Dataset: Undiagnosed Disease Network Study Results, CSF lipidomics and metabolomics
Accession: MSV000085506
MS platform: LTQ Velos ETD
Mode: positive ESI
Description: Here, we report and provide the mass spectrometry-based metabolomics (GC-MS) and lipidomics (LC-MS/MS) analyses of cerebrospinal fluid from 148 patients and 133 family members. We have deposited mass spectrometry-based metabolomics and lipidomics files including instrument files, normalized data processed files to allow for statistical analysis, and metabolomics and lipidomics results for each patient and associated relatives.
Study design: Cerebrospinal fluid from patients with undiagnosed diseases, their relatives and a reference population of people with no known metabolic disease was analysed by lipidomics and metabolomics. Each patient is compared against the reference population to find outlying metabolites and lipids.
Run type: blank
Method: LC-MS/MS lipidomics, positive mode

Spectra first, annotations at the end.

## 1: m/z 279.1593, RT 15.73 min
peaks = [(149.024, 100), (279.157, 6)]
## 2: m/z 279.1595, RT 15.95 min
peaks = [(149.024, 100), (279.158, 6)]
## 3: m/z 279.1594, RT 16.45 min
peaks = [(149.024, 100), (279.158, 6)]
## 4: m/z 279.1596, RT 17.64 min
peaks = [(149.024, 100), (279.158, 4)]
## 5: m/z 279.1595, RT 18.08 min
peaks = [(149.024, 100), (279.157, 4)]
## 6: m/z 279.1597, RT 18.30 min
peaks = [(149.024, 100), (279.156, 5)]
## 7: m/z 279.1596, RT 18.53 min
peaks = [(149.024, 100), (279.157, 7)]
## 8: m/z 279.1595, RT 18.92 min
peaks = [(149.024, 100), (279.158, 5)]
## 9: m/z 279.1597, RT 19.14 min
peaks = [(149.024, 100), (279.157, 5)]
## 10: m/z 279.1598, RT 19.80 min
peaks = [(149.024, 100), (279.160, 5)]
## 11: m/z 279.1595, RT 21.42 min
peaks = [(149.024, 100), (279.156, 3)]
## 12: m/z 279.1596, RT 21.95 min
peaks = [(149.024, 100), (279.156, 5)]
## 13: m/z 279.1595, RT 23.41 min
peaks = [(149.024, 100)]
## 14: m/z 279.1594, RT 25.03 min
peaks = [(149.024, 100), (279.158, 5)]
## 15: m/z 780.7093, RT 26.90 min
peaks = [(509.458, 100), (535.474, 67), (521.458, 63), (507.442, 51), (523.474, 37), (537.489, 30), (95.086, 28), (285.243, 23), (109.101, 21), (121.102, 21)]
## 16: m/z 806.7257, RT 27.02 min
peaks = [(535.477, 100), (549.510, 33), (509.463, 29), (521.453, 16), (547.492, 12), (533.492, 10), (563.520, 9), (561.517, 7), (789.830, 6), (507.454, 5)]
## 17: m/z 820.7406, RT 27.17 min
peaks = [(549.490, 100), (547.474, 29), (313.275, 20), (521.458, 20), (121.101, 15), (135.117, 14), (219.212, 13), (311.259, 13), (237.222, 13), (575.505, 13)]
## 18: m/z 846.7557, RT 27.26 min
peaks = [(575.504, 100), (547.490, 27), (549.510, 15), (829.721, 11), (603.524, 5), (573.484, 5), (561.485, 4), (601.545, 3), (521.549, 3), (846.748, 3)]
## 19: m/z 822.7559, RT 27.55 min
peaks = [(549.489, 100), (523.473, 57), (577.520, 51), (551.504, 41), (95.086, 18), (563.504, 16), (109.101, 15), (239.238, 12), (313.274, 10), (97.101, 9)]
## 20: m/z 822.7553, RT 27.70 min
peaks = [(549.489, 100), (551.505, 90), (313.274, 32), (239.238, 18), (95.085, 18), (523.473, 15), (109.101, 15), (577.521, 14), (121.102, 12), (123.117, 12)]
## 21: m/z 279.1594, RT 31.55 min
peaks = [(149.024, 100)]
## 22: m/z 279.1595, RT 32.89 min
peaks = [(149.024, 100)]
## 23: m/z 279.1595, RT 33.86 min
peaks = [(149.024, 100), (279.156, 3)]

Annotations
1 (279.1593): Ion C16H23O4+, likely [M+H]+ of C16H22O4; structure open. Likely class: Benzene and substituted derivatives.
Possible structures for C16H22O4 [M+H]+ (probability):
Dibutyl phthalate, CCCCOC(=O)c1ccccc1C(=O)OCCCC (0.30)
Octyl hydrogen phthalate, CCCCCCCCOC(=O)c1ccccc1C(=O)O (0.05)
Diisobutyl phthalate, CC(C)COC(=O)c1ccccc1C(=O)OCC(C)C (0.04)
none of these (0.61)
Peak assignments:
m/z 149.024 C8H5O3+
m/z 279.157 precursor
2 (279.1595): Ion C16H23O4+, likely [M+H]+ of C16H22O4; structure open. Likely class: Benzene and substituted derivatives.
Possible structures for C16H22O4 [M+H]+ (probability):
Octyl hydrogen phthalate, CCCCCCCCOC(=O)c1ccccc1C(=O)O (0.21)
Diisobutyl phthalate, CC(C)COC(=O)c1ccccc1C(=O)OCC(C)C (0.06)
Dibutyl phthalate, CCCCOC(=O)c1ccccc1C(=O)OCCCC (0.06)
none of these (0.67)
Peak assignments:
m/z 149.024 C8H5O3+
m/z 279.158 precursor
3 (279.1594): Ion C16H23O4+, likely [M+H]+ of C16H22O4; structure open. Likely class: Benzene and substituted derivatives. Estimated probability 0.96.
Possible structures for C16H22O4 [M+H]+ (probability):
Octyl hydrogen phthalate, CCCCCCCCOC(=O)c1ccccc1C(=O)O (0.21)
Diisobutyl phthalate, CC(C)COC(=O)c1ccccc1C(=O)OCC(C)C (0.06)
Dibutyl phthalate, CCCCOC(=O)c1ccccc1C(=O)OCCCC (0.06)
none of these (0.67)
Peak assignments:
m/z 149.024 C8H5O3+
m/z 279.158 precursor
4 (279.1596): Ion C16H23O4+, likely [M+H]+ of C16H22O4; structure open. Likely class: Benzene and substituted derivatives.
Possible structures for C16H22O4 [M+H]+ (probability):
Diisobutyl phthalate, CC(C)COC(=O)c1ccccc1C(=O)OCC(C)C (0.25)
Octyl hydrogen phthalate, CCCCCCCCOC(=O)c1ccccc1C(=O)O (0.06)
Dibutyl phthalate, CCCCOC(=O)c1ccccc1C(=O)OCCCC (0.06)
none of these (0.63)
Peak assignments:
m/z 149.024 C8H5O3+
m/z 279.158 precursor
5 (279.1595): Ion C16H23O4+, likely [M+H]+ of C16H22O4; structure open. Likely class: Benzene and substituted derivatives. Estimated probability 0.96.
Possible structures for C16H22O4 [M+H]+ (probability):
Dibutyl phthalate, CCCCOC(=O)c1ccccc1C(=O)OCCCC (0.21)
Diisobutyl phthalate, CC(C)COC(=O)c1ccccc1C(=O)OCC(C)C (0.06)
Octyl hydrogen phthalate, CCCCCCCCOC(=O)c1ccccc1C(=O)O (0.06)
none of these (0.67)
Peak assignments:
m/z 149.024 C8H5O3+
m/z 279.157 precursor
6 (279.1597): Ion C16H23O4+, likely [M+H]+ of C16H22O4; structure open. Likely class: Benzene and substituted derivatives. Estimated probability 0.95.
Possible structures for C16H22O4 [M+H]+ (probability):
Diisobutyl phthalate, CC(C)COC(=O)c1ccccc1C(=O)OCC(C)C (0.25)
Octyl hydrogen phthalate, CCCCCCCCOC(=O)c1ccccc1C(=O)O (0.06)
Dibutyl phthalate, CCCCOC(=O)c1ccccc1C(=O)OCCCC (0.06)
none of these (0.63)
Peak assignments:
m/z 149.024 C8H5O3+
7 (279.1596): Ion C16H23O4+, likely [M+H]+ of C16H22O4; structure open. Likely class: Benzene and substituted derivatives.
Possible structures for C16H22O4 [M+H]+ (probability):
Diisobutyl phthalate, CC(C)COC(=O)c1ccccc1C(=O)OCC(C)C (0.27)
Octyl hydrogen phthalate, CCCCCCCCOC(=O)c1ccccc1C(=O)O (0.06)
Dibutyl phthalate, CCCCOC(=O)c1ccccc1C(=O)OCCCC (0.06)
none of these (0.61)
Peak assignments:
m/z 149.024 C8H5O3+
m/z 279.157 precursor
8 (279.1595): Ion C16H23O4+, likely [M+H]+ of C16H22O4; structure open. Likely class: Benzene and substituted derivatives.
Possible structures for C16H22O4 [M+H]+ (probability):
Diisobutyl phthalate, CC(C)COC(=O)c1ccccc1C(=O)OCC(C)C (0.26)
Octyl hydrogen phthalate, CCCCCCCCOC(=O)c1ccccc1C(=O)O (0.06)
Dibutyl phthalate, CCCCOC(=O)c1ccccc1C(=O)OCCCC (0.06)
none of these (0.62)
Peak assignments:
m/z 149.024 C8H5O3+
m/z 279.158 precursor
9 (279.1597): Ion C16H23O4+, likely [M+H]+ of C16H22O4; structure open. Likely class: Benzene and substituted derivatives.
Possible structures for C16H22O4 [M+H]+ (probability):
Diisobutyl phthalate, CC(C)COC(=O)c1ccccc1C(=O)OCC(C)C (0.26)
Octyl hydrogen phthalate, CCCCCCCCOC(=O)c1ccccc1C(=O)O (0.06)
Dibutyl phthalate, CCCCOC(=O)c1ccccc1C(=O)OCCCC (0.06)
none of these (0.62)
Peak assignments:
m/z 149.024 C8H5O3+
m/z 279.157 precursor
10 (279.1598): Ion C16H23O4+, likely [M+H]+ of C16H22O4; structure open. Likely class: Benzene and substituted derivatives.
Possible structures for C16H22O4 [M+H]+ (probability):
Diisobutyl phthalate, CC(C)COC(=O)c1ccccc1C(=O)OCC(C)C (0.29)
Octyl hydrogen phthalate, CCCCCCCCOC(=O)c1ccccc1C(=O)O (0.06)
Dibutyl phthalate, CCCCOC(=O)c1ccccc1C(=O)OCCCC (0.05)
none of these (0.60)
Peak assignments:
m/z 149.024 C8H5O3+
m/z 279.160 precursor
11 (279.1595): Ion C16H23O4+, likely [M+H]+ of C16H22O4; structure open. Likely class: Benzene and substituted derivatives. Estimated probability 0.96.
Possible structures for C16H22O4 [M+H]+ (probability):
Octyl hydrogen phthalate, CCCCCCCCOC(=O)c1ccccc1C(=O)O (0.21)
Diisobutyl phthalate, CC(C)COC(=O)c1ccccc1C(=O)OCC(C)C (0.06)
Dibutyl phthalate, CCCCOC(=O)c1ccccc1C(=O)OCCCC (0.05)
none of these (0.68)
Peak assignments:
m/z 149.024 C8H5O3+
12 (279.1596): Ion C16H23O4+, likely [M+H]+ of C16H22O4; structure open. Likely class: Benzene and substituted derivatives. Estimated probability 0.96.
Possible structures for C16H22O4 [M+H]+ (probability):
Octyl hydrogen phthalate, CCCCCCCCOC(=O)c1ccccc1C(=O)O (0.21)
Diisobutyl phthalate, CC(C)COC(=O)c1ccccc1C(=O)OCC(C)C (0.06)
Dibutyl phthalate, CCCCOC(=O)c1ccccc1C(=O)OCCCC (0.06)
none of these (0.67)
Peak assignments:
m/z 149.024 C8H5O3+
13 (279.1595): Ion C16H23O4+, likely [M+H]+ of C16H22O4; structure open. Likely class: Benzene and substituted derivatives.
Possible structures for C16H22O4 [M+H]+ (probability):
Diisobutyl phthalate, CC(C)COC(=O)c1ccccc1C(=O)OCC(C)C (0.30)
Dibutyl phthalate, CCCCOC(=O)c1ccccc1C(=O)OCCCC (0.06)
Octyl hydrogen phthalate, CCCCCCCCOC(=O)c1ccccc1C(=O)O (0.05)
none of these (0.59)
Peak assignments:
m/z 149.024 C8H5O3+
14 (279.1594): Ion C16H23O4+, likely [M+H]+ of C16H22O4; structure open. Likely class: Benzene and substituted derivatives. Estimated probability 0.96.
Possible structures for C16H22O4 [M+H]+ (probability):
Diisobutyl phthalate, CC(C)COC(=O)c1ccccc1C(=O)OCC(C)C (0.21)
Octyl hydrogen phthalate, CCCCCCCCOC(=O)c1ccccc1C(=O)O (0.06)
Dibutyl phthalate, CCCCOC(=O)c1ccccc1C(=O)OCCCC (0.05)
none of these (0.68)
Peak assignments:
m/z 149.024 C8H5O3+
m/z 279.158 precursor
15 (780.7093): Lipid: TG 45:1 (C48H90O6, [M+NH4]+).
Peak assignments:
m/z 95.086 C7H11+
m/z 109.101 C8H13+
m/z 121.102 C9H13+
m/z 285.243 C17H33O3+
m/z 507.442 C32H59O4+
m/z 509.458 C32H61O4+
m/z 521.458 C33H61O4+
m/z 523.474 C33H63O4+
m/z 535.474 C34H63O4+
m/z 537.489 C34H65O4+
16 (806.7257): Ion formula C50H96NO6+; adduct and structure open. Likely class: Glycerolipids. Estimated probability 1.00.
Peak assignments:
m/z 533.492 C35H65O3+
m/z 535.477 C34H63O4+
m/z 547.492 C32H67O6+
17 (820.7406): Lipid: TG 48:2 (C51H94O6, [M+NH4]+).
Peak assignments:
m/z 121.101 C9H13+
m/z 135.117 C10H15+
m/z 219.212 C16H27+
m/z 237.222 C16H29O+
m/z 311.259 C19H35O3+
m/z 313.275 C19H37O3+
m/z 521.458 C33H61O4+
m/z 547.474 C35H63O4+
m/z 549.490 C35H65O4+
m/z 575.505 C37H67O4+
18 (846.7557): [M+NH4]+ of TG 50:3, C53H96O6 (rule-based lipid annotation).
Peak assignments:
m/z 575.504 C37H67O4+
m/z 846.748 precursor
19 (822.7559): Lipid: TG 48:1 (C51H96O6, [M+NH4]+).
Peak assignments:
m/z 95.086 C7H11+
m/z 97.101 C7H13+
m/z 109.101 C8H13+
m/z 239.238 C16H31O+
m/z 313.274 C19H37O3+
m/z 523.473 C33H63O4+
m/z 549.489 C35H65O4+
m/z 551.504 C35H67O4+
m/z 563.504 C36H67O4+
m/z 577.520 C37H69O4+
20 (822.7553): triacylglycerol; TG 48:1; C51H96O6; [M+NH4]+.
Peak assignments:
m/z 95.085 C7H11+
m/z 109.101 C8H13+
m/z 121.102 C9H13+
m/z 123.117 C9H15+
m/z 239.238 C16H31O+
m/z 313.274 C19H37O3+
m/z 523.473 C33H63O4+
m/z 549.489 C35H65O4+
m/z 551.505 C35H67O4+
m/z 577.521 C37H69O4+
21 (279.1594): Ion C16H23O4+, likely [M+H]+ of C16H22O4; structure open. Likely class: Benzene and substituted derivatives. Estimated probability 0.95.
Possible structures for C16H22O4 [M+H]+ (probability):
Diisobutyl phthalate, CC(C)COC(=O)c1ccccc1C(=O)OCC(C)C (0.21)
Dibutyl phthalate, CCCCOC(=O)c1ccccc1C(=O)OCCCC (0.06)
Octyl hydrogen phthalate, CCCCCCCCOC(=O)c1ccccc1C(=O)O (0.06)
none of these (0.67)
Peak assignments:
m/z 149.024 C8H5O3+
22 (279.1595): Ion C16H23O4+, likely [M+H]+ of C16H22O4; structure open. Likely class: Benzene and substituted derivatives.
Possible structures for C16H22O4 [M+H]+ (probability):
Diisobutyl phthalate, CC(C)COC(=O)c1ccccc1C(=O)OCC(C)C (0.24)
Dibutyl phthalate, CCCCOC(=O)c1ccccc1C(=O)OCCCC (0.06)
Octyl hydrogen phthalate, CCCCCCCCOC(=O)c1ccccc1C(=O)O (0.05)
none of these (0.65)
Peak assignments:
m/z 149.024 C8H5O3+
23 (279.1595): Ion C16H23O4+, likely [M+H]+ of C16H22O4; structure open. Likely class: Benzene and substituted derivatives. Estimated probability 0.94.
Possible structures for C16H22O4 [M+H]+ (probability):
Dibutyl phthalate, CCCCOC(=O)c1ccccc1C(=O)OCCCC (0.30)
Octyl hydrogen phthalate, CCCCCCCCOC(=O)c1ccccc1C(=O)O (0.06)
Diisobutyl phthalate, CC(C)COC(=O)c1ccccc1C(=O)OCC(C)C (0.05)
none of these (0.59)
Peak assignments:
m/z 149.024 C8H5O3+
